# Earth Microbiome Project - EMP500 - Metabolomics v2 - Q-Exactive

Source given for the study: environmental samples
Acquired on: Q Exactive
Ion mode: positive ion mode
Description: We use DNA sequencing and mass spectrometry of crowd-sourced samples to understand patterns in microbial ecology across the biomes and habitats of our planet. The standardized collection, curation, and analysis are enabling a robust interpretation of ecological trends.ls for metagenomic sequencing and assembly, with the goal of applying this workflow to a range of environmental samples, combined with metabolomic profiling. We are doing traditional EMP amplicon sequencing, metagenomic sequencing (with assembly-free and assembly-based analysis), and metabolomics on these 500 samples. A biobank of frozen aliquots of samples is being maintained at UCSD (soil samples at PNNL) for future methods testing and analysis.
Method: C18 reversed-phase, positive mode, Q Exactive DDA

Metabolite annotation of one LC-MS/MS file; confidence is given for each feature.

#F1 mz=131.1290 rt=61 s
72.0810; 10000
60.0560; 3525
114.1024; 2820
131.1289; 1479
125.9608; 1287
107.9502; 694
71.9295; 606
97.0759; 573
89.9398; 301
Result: Agmatine, N=C(N)NCCCCN; C5H14N4, [M+H]+. No standard was run. Likely class: Organonitrogen compounds. Confidence 0.94.
Structure candidates for C5H14N4 [M+H]+, most likely first: Agmatine, N=C(N)NCCCCN 94% | something else 6%
Assigned peaks: 72.0810 C4H10N+ (*CCCCN) | 114.1024 C5H12N3+ (loss of NH3) | 131.1289 C5H15N4+ precursor

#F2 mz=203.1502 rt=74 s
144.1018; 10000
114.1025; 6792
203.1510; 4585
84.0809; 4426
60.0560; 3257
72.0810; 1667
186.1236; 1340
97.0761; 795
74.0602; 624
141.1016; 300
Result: C8H19N4O2+; most likely C8H18N4O2 as [M+H]+. No structure assigned. Likely class: Carboxylic acids and derivatives. Confidence 0.98.
Structure candidates for C8H18N4O2 [M+H]+, most likely first: N=C(N)NCCCCNCCC(=O)O (in silico) 11% | CC(NC(=N)NCCCCN)C(=O)O 7% | COCC(=O)NCCCCNC(=N)N (in silico) 6% | something else 76%
Assigned peaks: 72.0810 C4H10N+ | 74.0602 C3H8NO+ | 84.0809 C5H10N+ | 97.0761 C5H9N2+ | 114.1025 C5H12N3+ (loss of C3H7NO2) | 144.1018 C7H14NO2+ (loss of CH5N3) | 186.1236 C8H16N3O2+ (loss of NH3) | 203.1510 C8H19N4O2+ precursor

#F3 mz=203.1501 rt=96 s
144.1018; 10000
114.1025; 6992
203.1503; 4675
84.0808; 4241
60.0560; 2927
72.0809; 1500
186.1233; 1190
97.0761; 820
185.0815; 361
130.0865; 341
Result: C8H19N4O2+; most likely C8H18N4O2 as [M+H]+. No structure assigned. Likely class: Carboxylic acids and derivatives. Confidence 0.98.
Structure candidates for C8H18N4O2 [M+H]+, most likely first: N=C(N)NCCCCNCCC(=O)O (in silico) 11% | CC(NC(=N)NCCCCN)C(=O)O 7% | COCC(=O)NCCCCNC(=N)N (in silico) 6% | something else 76%
Assigned peaks: 72.0809 C4H10N+ | 84.0808 C5H10N+ | 97.0761 C5H9N2+ | 114.1025 C5H12N3+ (loss of C3H7NO2) | 144.1018 C7H14NO2+ (loss of CH5N3) | 186.1233 C8H16N3O2+ (loss of NH3) | 203.1503 C8H19N4O2+ precursor

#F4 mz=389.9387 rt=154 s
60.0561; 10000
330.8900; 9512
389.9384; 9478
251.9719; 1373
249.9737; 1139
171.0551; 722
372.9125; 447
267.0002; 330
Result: Not annotated.

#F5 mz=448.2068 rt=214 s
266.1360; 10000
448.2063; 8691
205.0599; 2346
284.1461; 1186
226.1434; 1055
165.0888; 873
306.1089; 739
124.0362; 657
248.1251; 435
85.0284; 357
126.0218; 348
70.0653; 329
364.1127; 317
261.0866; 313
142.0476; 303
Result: Not annotated.
